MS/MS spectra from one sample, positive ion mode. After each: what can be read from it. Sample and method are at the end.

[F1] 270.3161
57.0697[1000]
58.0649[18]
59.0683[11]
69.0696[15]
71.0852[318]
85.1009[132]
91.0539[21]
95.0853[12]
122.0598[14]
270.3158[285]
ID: Composition C18H40N+; not identified further. Class: Organonitrogen compounds. Retention 601 s.
Assigned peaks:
  57.0697 C4H9+
  71.0852 C5H11+
  85.1009 C6H13+
  270.3158 precursor

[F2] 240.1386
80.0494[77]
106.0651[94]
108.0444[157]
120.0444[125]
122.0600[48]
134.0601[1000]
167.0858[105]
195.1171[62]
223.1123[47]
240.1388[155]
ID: Composition C16H18NO+; not identified further. Retention 645 s.
Assigned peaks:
  80.0494 C5H6N+
  106.0651 C7H8N+
  108.0444 C6H6NO+
  120.0444 C7H6NO+
  122.0600 C7H8NO+
  134.0601 C8H8NO+
  167.0858 C13H11+ (loss of C3H7NO)
  195.1171 C15H15+ (loss of CH3NO)
  223.1123 C16H15O+ (loss of NH3)
  240.1388 precursor

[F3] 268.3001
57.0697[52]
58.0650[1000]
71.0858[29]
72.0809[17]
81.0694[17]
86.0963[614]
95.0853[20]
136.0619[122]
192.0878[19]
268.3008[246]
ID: Composition C18H38N+; not identified further. Retention 603 s.
Assigned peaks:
  57.0697 C4H9+
  58.0650 C3H8N+
  86.0963 C5H12N+
  268.3008 precursor

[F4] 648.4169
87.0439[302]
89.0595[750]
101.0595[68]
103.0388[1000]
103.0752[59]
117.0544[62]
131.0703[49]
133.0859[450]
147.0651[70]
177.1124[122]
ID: Likely formula C29H58O14 ([M+NH4]+, ion C29H62NO14+). Retention 440 s.
Chance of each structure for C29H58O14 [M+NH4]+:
  COCCOCCOCCOCCOCCOCCOCCOCCOCCOCCOCCOCC(=O)OC(C)(C)C: 0.18
  COC(=O)CCOCCOCCOCCOCCOCCOCCOCCOCCOCCOCCOCCOC(C)C: 0.10
  something else: 0.72
Assigned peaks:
  87.0439 C4H7O2+
  89.0595 C4H9O2+
  101.0595 C5H9O2+
  103.0388 C4H7O3+
  103.0752 C5H11O2+
  117.0544 C5H9O3+
  131.0703 C6H11O3+
  133.0859 C6H13O3+
  147.0651 C6H11O4+
  177.1124 C8H17O4+

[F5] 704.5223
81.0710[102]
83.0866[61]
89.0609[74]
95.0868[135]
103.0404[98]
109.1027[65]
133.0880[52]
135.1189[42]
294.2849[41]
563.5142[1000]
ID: Composition C38H75NO8P+; not identified further. Class: Glycerophospholipids. Retention 644 s.
Assigned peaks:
  563.5142 C33H72O4P+

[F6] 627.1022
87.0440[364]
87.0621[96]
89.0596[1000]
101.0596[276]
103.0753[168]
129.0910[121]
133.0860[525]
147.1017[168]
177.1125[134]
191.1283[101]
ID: Formula C26H26O16S ([M+H]+), rings plus double bonds: 14. No structure assigned. Retention 570 s.
Assigned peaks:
  87.0440 C4H7O2+
  89.0596 C4H9O2+
  101.0596 C5H9O2+
  103.0753 C5H11O2+
  129.0910 C7H13O2+
  133.0860 C6H13O3+
  147.1017 C7H15O3+
  177.1125 C8H17O4+

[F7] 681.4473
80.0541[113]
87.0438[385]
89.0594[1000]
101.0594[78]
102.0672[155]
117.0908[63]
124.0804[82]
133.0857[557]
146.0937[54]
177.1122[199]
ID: Composition C36H67NaO8P+; not identified further. Another ion of the same compound would help confirm this. Retention 499 s.
Assigned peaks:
  87.0438 C4H7O2+
  101.0594 C5H9O2+
  117.0908 C6H13O2+

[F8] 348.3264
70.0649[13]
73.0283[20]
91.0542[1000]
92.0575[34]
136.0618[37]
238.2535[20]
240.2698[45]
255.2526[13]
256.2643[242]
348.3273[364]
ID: Composition C23H42NO+; not identified further. Class: Benzene and substituted derivatives. Retention 502 s.
Assigned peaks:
  91.0542 C7H7+
  256.2643 C16H34NO+ (loss of C7H8)
  348.3273 precursor

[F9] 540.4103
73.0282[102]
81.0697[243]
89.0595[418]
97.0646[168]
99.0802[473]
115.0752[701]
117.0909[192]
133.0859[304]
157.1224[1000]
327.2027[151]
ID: Likely formula C27H54O9 ([M+NH4]+, ion C27H58NO9+). Class: Organooxygen compounds. Retention 584 s.
Chance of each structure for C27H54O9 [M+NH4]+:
  C=CCOCC(C)OCC(C)OCC(C)OCC(C)OCC(C)OCC(C)OCC(C)OCC(C)O (in silico): 0.20
  something else: 0.80
Assigned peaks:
  73.0282 C3H5O2+
  81.0697 C6H9+
  89.0595 C4H9O2+
  97.0646 C6H9O+
  99.0802 C6H11O+
  115.0752 C6H11O2+
  117.0909 C6H13O2+
  133.0859 C6H13O3+
  157.1224 C9H17O2+
  327.2027 C14H31O8+

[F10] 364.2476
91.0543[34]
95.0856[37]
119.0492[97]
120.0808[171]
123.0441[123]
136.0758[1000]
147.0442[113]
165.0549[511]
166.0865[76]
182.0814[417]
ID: Neutral formula C21H33NO4 ([M+H]+); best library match N-Dodecanoyl-L-Tyrosine, SMILES CCCCCCCCCCCC(=O)NC(Cc1ccc(O)cc1)C(=O)O. Chain isomers are possible. Retention 583 s.
Assigned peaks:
  91.0543 C7H7+
  95.0856 C7H11+
  119.0492 C8H7O+
  123.0441 C7H7O2+
  136.0758 C8H10NO+
  147.0442 C9H7O2+
  165.0549 C9H9O3+
  182.0814 C9H12NO3+

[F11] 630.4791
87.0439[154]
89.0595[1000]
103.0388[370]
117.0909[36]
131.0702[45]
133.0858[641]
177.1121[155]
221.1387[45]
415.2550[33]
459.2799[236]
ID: Likely formula C31H64O11 ([M+NH4]+, ion C31H68NO11+). Class: Organooxygen compounds. Retention 627 s.
Chance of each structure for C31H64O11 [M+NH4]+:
  CCCCCCCCCCCOCCOCCOCCOCCOCCOCCOCCOCCOCCOCCO: 0.13
  CCCCCCCCCC(C)OCCOCCOCCOCCOCCOCCOCCOCCOCCOCCO (in silico): 0.03
  something else: 0.84
Assigned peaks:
  87.0439 C4H7O2+
  89.0595 C4H9O2+
  103.0388 C4H7O3+
  131.0702 C6H11O3+
  133.0858 C6H13O3+
  177.1121 C8H17O4+
  221.1387 C10H21O5+
  459.2799 C20H43O11+

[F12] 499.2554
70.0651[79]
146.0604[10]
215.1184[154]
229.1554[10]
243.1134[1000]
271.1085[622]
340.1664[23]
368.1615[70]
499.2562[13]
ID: Likely formula C26H34N4O6 ([M+H]+, ion C26H35N4O6+). Retention 440 s.
Assigned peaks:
  70.0651 C4H8N+
  215.1184 C13H15N2O+
  243.1134 C14H15N2O2+
  271.1085 C15H15N2O3+
  368.1615 C20H22N3O4+
  499.2562 precursor

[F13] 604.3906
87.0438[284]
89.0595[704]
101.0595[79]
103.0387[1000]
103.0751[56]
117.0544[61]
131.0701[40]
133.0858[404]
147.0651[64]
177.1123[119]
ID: Likely formula C27H54O13 ([M+NH4]+, ion C27H58NO13+). Class: Carboxylic acids and derivatives. Retention 437 s.
Chance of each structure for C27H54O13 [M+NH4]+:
  COCCOCCOCCOCCOCCOCCOCCOCCOCCOCCOCC(=O)OC(C)(C)C: 0.10
  something else: 0.90
Assigned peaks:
  87.0438 C4H7O2+
  89.0595 C4H9O2+
  101.0595 C5H9O2+
  103.0387 C4H7O3+
  103.0751 C5H11O2+
  117.0544 C5H9O3+
  131.0701 C6H11O3+
  133.0858 C6H13O3+
  147.0651 C6H11O4+
  177.1123 C8H17O4+

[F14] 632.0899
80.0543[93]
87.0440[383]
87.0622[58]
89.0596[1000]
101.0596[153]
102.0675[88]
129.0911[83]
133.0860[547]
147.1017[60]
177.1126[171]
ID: Level 4: C27H18O17 | [M+NH4]+. Retention 531 s.
Assigned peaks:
  87.0440 C4H7O2+
  89.0596 C4H9O2+
  101.0596 C5H9O2+

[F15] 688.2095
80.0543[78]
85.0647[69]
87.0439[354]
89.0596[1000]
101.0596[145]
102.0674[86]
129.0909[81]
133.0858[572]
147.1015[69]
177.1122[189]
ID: Formula C29H34O18 ([M+NH4]+), rings plus double bonds: 13. No structure assigned. Retention 536 s.
Assigned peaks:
  85.0647 C5H9O+
  87.0439 C4H7O2+
  89.0596 C4H9O2+
  101.0596 C5H9O2+
  129.0909 C7H13O2+
  133.0858 C6H13O3+
  147.1015 C7H15O3+
  177.1122 C8H17O4+

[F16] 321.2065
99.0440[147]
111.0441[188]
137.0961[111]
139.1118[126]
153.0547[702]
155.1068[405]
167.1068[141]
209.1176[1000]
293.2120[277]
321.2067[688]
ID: Likely formula C19H28O4 ([M+H]+, ion C19H29O4+). Retention 599 s.
Assigned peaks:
  99.0440 C5H7O2+
  111.0441 C6H7O2+
  137.0961 C9H13O+
  139.1118 C9H15O+
  153.0547 C8H9O3+
  155.1068 C9H15O2+
  167.1068 C10H15O2+
  209.1176 C12H17O3+
  293.2120 C18H29O3+ (loss of CO)
  321.2067 precursor

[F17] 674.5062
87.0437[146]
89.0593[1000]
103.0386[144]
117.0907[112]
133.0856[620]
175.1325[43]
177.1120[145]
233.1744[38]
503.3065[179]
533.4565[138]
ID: Likely formula C33H68O12 ([M+NH4]+, ion C33H72NO12+). Class: Organooxygen compounds. Retention 626 s.
Chance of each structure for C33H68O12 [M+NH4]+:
  CCCCCCCCCCCOCCOCCOCCOCCOCCOCCOCCOCCOCCOCCOCCO: 0.26
  CCCCCCCCCC(C)OCCOCCOCCOCCOCCOCCOCCOCCOCCOCCOCCO (in silico): 0.04
  something else: 0.70
Assigned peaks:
  87.0437 C4H7O2+
  89.0593 C4H9O2+
  103.0386 C4H7O3+
  117.0907 C6H13O2+
  133.0856 C6H13O3+
  175.1325 C9H19O3+
  177.1120 C8H17O4+
  503.3065 C22H47O12+

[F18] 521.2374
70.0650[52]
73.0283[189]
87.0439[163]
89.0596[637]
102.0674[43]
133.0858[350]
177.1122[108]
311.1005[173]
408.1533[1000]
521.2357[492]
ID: Likely formula C26H34N4O6 ([M+Na]+, ion C26H34N4NaO6+). Another ion of the same compound would help confirm this. Retention 439 s.
Assigned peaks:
  70.0650 C4H8N+
  73.0283 C3H5O2+
  87.0439 C4H7O2+
  311.1005 C15H16N2NaO4+
  408.1533 C20H23N3NaO5+
  521.2357 precursor

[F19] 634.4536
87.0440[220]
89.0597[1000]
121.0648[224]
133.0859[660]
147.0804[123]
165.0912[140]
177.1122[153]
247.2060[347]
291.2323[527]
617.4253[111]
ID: Neutral formula C33H60O10 ([M+NH4]+); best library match Nonoxynol-9, SMILES C(CCCCCC)CCc1ccc(OCCOCCOCCOCCOCCOCCOCCOCCOCCO)cc1. Class: Benzenoids > Phenol ethers. Retention 636 s.
Assigned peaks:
  87.0440 C4H7O2+
  89.0597 C4H9O2+
  121.0648 C8H9O+
  133.0859 C6H13O3+
  147.0804 C10H11O+
  165.0912 C10H13O2+
  177.1122 C8H17O4+
  247.2060 C17H27O+
  291.2323 C19H31O2+
  617.4253 C33H61O10+ (loss of NH3)

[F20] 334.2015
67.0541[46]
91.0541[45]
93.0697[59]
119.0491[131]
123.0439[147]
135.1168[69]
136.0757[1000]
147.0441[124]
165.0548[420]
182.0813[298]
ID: Likely formula C19H27NO4 ([M+H]+, ion C19H28NO4+). Retention 501 s.
Assigned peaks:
  67.0541 C5H7+
  91.0541 C7H7+
  93.0697 C7H9+
  119.0491 C8H7O+
  123.0439 C7H7O2+
  135.1168 C10H15+
  136.0757 C8H10NO+
  147.0441 C9H7O2+
  165.0548 C9H9O3+
  182.0813 C9H12NO3+

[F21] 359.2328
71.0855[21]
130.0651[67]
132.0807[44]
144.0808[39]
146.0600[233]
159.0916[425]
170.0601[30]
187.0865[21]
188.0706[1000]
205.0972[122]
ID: Putatively C10:0 N-Acyl Tryptophan (C21H30N2O3, [M+H]+): CCCCCCCCCC(=O)NC(Cc1c[nH]c2ccccc12)C(=O)O. Retention 577 s.
Assigned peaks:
  130.0651 C9H8N+ indolylmethyl (quinolinium)
  132.0807 C9H10N+
  144.0808 C10H10N+
  146.0600 C9H8NO+
  159.0916 C10H11N2+ tryptophan immonium
  170.0601 C11H8NO+
  187.0865 C11H11N2O+
  188.0706 C11H10NO2+
  205.0972 C11H13N2O2+

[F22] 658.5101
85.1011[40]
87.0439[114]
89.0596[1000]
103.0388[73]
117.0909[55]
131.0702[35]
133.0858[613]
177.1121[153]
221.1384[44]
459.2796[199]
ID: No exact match. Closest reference: Polidocanol, CCCCCCCCCCCCOCCOCCOCCOCCOCCOCCOCCOCCOCCO ([M+NH4]+ 600.4681), shifted by +58.0419 (+C3H6O). Likely C33H68O11, observed as [M+NH4]+. The formula is firmer than the structure. Retention 647 s.
Assigned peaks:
  85.1011 C6H13+
  87.0439 C4H7O2+
  89.0596 C4H9O2+
  117.0909 C6H13O2+
  131.0702 C6H11O3+
  133.0858 C6H13O3+
  177.1121 C8H17O4+
  221.1384 C10H21O5+

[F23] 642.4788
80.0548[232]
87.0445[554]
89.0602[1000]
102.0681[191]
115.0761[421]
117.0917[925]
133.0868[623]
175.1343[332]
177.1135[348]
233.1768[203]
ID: Composition C32H68NO11+; not identified further. Retention 616 s.
Assigned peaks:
  87.0445 C4H7O2+
  89.0602 C4H9O2+
  115.0761 C6H11O2+
  117.0917 C6H13O2+
  133.0868 C6H13O3+
  233.1768 C15H23NO+•

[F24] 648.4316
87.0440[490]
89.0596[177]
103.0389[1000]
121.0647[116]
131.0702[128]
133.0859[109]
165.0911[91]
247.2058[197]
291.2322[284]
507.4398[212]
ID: Level 3: related to the [M+NH4]+ ion of Nonoxynol-9, CCCCCCCCCc1ccc(OCCOCCOCCOCCOCCOCCOCCOCCOCCO)cc1, with +O -H2 (+13.9793 Da). So [M+NH4]+ of C33H58O11. The scaffold is a hypothesis. Retention 633 s.
Assigned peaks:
  87.0440 C4H7O2+
  89.0596 C4H9O2+
  103.0389 C4H7O3+
  121.0647 C8H9O+
  131.0702 C6H11O3+
  133.0859 C6H13O3+
  165.0911 C10H13O2+
  247.2058 C17H27O+
  291.2322 C19H31O2+

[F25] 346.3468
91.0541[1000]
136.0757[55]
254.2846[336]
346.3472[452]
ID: Composition C24H44N+; not identified further. Retention 594 s.
Chance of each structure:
  benzyl-dimethyl-pentadecylazanium, CCCCCCCCCCCCCCC[N+](C)(C)Cc1ccccc1 as [M]+: 0.30
  benzyl-bis(2-ethylhexyl)-methylazanium, CCCCC(CC)C[N+](C)(Cc1ccccc1)CC(CC)CCCC as [M]+: 0.10
  N-benzyl-N-methylhexadecan-1-amine, CCCCCCCCCCCCCCCCN(C)Cc1ccccc1 as [M+H]+: 0.06
  N-benzylheptadecan-1-amine, CCCCCCCCCCCCCCCCCNCc1ccccc1 as [M+H]+: 0.06
  benzyl-methyl-dioctylazanium, CCCCCCCC[N+](C)(CCCCCCCC)Cc1ccccc1 as [M]+: 0.05
  something else: 0.43
Assigned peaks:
  91.0541 C7H7+
  254.2846 C17H36N+ (loss of C7H8)
  346.3472 precursor

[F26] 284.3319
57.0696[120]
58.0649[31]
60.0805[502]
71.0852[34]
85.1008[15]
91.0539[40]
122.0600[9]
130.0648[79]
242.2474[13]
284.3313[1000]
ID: Composition C19H42N+; not identified further. Class: Organonitrogen compounds. Retention 589 s.
Assigned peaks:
  57.0696 C4H9+
  58.0649 C3H8N+
  60.0805 C3H10N+
  71.0852 C5H11+
  284.3313 precursor

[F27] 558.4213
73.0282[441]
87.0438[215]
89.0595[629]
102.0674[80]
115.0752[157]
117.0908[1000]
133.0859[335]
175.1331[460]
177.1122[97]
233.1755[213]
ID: Likely formula C27H56O10 ([M+NH4]+, ion C27H60NO10+). Retention 502 s.
Assigned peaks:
  73.0282 C3H5O2+
  87.0438 C4H7O2+
  89.0595 C4H9O2+
  115.0752 C6H11O2+
  117.0908 C6H13O2+
  133.0859 C6H13O3+
  175.1331 C9H19O3+
  177.1122 C8H17O4+
  233.1755 C12H25O4+

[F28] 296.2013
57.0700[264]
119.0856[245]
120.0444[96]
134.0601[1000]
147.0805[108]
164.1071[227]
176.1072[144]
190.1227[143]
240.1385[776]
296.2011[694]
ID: Composition C20H26NO+; not identified further. Retention 645 s.
Assigned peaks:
  57.0700 C4H9+
  119.0856 C9H11+
  120.0444 C7H6NO+
  134.0601 C8H8NO+
  147.0805 C10H11O+
  164.1071 C10H14NO+
  176.1072 C11H14NO+
  190.1227 C12H16NO+
  240.1385 C16H18NO+ (loss of C4H8)
  296.2011 precursor

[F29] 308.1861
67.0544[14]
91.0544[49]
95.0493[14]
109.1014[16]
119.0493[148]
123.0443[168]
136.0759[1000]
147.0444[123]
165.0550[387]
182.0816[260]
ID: [M+H]+, C17H25NO4, CCCCCCCC(=O)NC(Cc1ccc(O)cc1)C(=O)O, Tyr-C8:0 [level 2]. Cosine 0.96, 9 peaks. Retention 452 s.
Assigned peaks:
  67.0544 C5H7+
  91.0544 C7H7+ benzyl/tropylium
  95.0493 C6H7O+
  109.1014 C8H13+
  119.0493 C8H7O+
  123.0443 C7H7O2+
  136.0759 C8H10NO+ tyrosine immonium
  147.0444 C9H7O2+
  165.0550 C9H9O3+
  182.0816 C9H12NO3+

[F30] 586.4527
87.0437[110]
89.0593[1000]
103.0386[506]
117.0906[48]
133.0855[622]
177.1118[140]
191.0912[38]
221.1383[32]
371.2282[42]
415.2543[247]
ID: Likely formula C29H60O10 ([M+NH4]+, ion C29H64NO10+). Retention 629 s.
Chance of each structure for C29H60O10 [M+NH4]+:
  CCCCCCCCCCCOCCOCCOCCOCCOCCOCCOCCOCCOCCO: 0.17
  CCCCCCCCCC(C)OCCOCCOCCOCCOCCOCCOCCOCCOCCO (in silico): 0.05
  something else: 0.78
Assigned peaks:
  87.0437 C4H7O2+
  89.0593 C4H9O2+
  103.0386 C4H7O3+
  117.0906 C6H13O2+
  133.0855 C6H13O3+
  177.1118 C8H17O4+
  371.2282 C16H35O9+
  415.2543 C18H39O10+

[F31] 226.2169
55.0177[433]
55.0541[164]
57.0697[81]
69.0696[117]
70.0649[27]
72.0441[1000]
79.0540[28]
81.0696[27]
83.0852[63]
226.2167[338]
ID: Likely formula C14H27NO ([M+H]+, ion C14H28NO+). Retention 627 s.
Assigned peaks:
  55.0177 C3H3O+
  55.0541 C4H7+
  57.0697 C4H9+
  69.0696 C5H9+
  72.0441 C3H6NO+
  83.0852 C6H11+
  226.2167 precursor

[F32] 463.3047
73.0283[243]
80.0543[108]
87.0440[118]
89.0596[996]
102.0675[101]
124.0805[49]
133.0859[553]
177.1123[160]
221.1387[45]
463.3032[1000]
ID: Likely formula C25H44O6 ([M+Na]+, ion C25H44NaO6+). Class: Benzene and substituted derivatives. Another ion of the same compound would help confirm this. Retention 640 s.
Assigned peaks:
  73.0283 C3H5O2+
  87.0440 C4H7O2+
  463.3032 precursor

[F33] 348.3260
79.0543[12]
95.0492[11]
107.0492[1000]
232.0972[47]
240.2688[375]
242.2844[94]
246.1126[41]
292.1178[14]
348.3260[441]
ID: Composition C23H42NO+; not identified further. Retention 572 s.
Chance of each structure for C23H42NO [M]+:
  CCCCCCCCCCCCCC[N+](C)(C)Cc1cccc(O)c1 (in silico): 0.08
  CCCCCCCCCCCCCC[N+](C)(C)C(O)c1ccccc1 (in silico): 0.04
  something else: 0.88
Assigned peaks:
  107.0492 C7H7O+
  240.2688 C16H34N+
  242.2844 C16H36N+
  348.3260 precursor

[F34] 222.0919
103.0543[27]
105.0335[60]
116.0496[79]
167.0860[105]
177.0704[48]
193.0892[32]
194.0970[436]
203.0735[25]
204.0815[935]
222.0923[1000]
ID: Likely formula C15H11NO ([M+H]+, ion C15H12NO+). Class: Indoles and derivatives. Retention 512 s.
Chance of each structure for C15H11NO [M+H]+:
  3-benzylidene-1H-indol-2-one, O=C1Nc2ccccc2C1=Cc1ccccc1: 0.21
  10H-benzo[d][1]benzazocin-11-one, O=C1C=c2ccccc2=Cc2ccccc2N1: 0.19
  something else: 0.60
Assigned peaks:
  105.0335 C7H5O+
  116.0496 C8H6N+
  167.0860 C13H11+ (loss of C2HNO)
  177.0704 C14H9+ (loss of CH3NO)
  194.0970 C14H12N+ (loss of CO)
  204.0815 C15H10N+ (loss of H2O)
  222.0923 precursor

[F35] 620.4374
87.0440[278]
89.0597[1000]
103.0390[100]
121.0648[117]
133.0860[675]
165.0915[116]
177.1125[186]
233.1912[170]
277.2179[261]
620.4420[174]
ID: Composition C32H62NO10+; not identified further. Retention 614 s.
Assigned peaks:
  87.0440 C4H7O2+
  89.0597 C4H9O2+
  103.0390 C4H7O3+
  121.0648 C8H9O+
  133.0860 C6H13O3+
  165.0915 C10H13O2+
  177.1125 C8H17O4+
  620.4420 precursor

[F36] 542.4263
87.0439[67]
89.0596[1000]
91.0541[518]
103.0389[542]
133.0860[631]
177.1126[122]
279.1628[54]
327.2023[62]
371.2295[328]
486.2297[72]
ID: Likely formula C27H56O9 ([M+NH4]+, ion C27H60NO9+). Class: Organooxygen compounds. Retention 629 s.
Chance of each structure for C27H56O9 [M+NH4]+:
  CCCCCCCCCCCOCCOCCOCCOCCOCCOCCOCCOCCO: 0.18
  CCCCCCCCCC(C)OCCOCCOCCOCCOCCOCCOCCOCCO (in silico): 0.10
  CCCCCCCCC(CC)OCCOCCOCCOCCOCCOCCOCCOCCO (in silico): 0.04
  something else: 0.68
Assigned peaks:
  87.0439 C4H7O2+
  89.0596 C4H9O2+
  91.0541 C7H7+
  103.0389 C4H7O3+
  133.0860 C6H13O3+
  177.1126 C8H17O4+
  327.2023 C14H31O8+

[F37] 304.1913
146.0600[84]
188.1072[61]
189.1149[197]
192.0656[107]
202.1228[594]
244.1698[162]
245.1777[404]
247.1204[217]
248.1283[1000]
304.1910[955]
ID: Composition C18H26NO3+; not identified further. Retention 586 s.
Assigned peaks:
  146.0600 C9H8NO+
  188.1072 C12H14NO+
  189.1149 C12H15NO+•
  192.0656 C10H10NO3+
  202.1228 C13H16NO+
  244.1698 C16H22NO+ (loss of C2H4O2)
  245.1777 C16H23NO+•
  247.1204 C14H17NO3+•
  248.1283 C14H18NO3+ (loss of C4H8)
  304.1910 precursor

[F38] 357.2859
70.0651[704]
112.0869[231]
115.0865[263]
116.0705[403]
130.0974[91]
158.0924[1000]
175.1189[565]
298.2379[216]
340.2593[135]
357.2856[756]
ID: Neutral formula C18H36N4O3 ([M+H]+); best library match Arg-C12:0, SMILES CCCCCCCCCCCC(=O)NC(CCCN=C(N)N)C(=O)O. Chain, branch and double-bond positions are not determined. Class: Organic acids and derivatives > Carboxylic acids and derivatives. Retention 484 s.
Assigned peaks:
  70.0651 C4H8N+
  112.0869 C5H10N3+
  115.0865 C5H11N2O+
  116.0705 C5H10NO2+
  130.0974 C5H12N3O+
  158.0924 C6H12N3O2+
  175.1189 C6H15N4O2+
  298.2379 C17H32NO3+ (loss of CH5N3)
  340.2593 C18H34N3O3+ (loss of NH3)
  357.2856 precursor

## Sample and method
Organism: Escherichia coli
Mass spectrometer: Orbitrap ID-X
Preparation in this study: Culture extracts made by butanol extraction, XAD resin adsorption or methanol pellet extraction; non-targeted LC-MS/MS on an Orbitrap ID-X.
Method: Orbitrap ID-X LC-MS/MS
Extract: XAD resin
Medium: LB
Title: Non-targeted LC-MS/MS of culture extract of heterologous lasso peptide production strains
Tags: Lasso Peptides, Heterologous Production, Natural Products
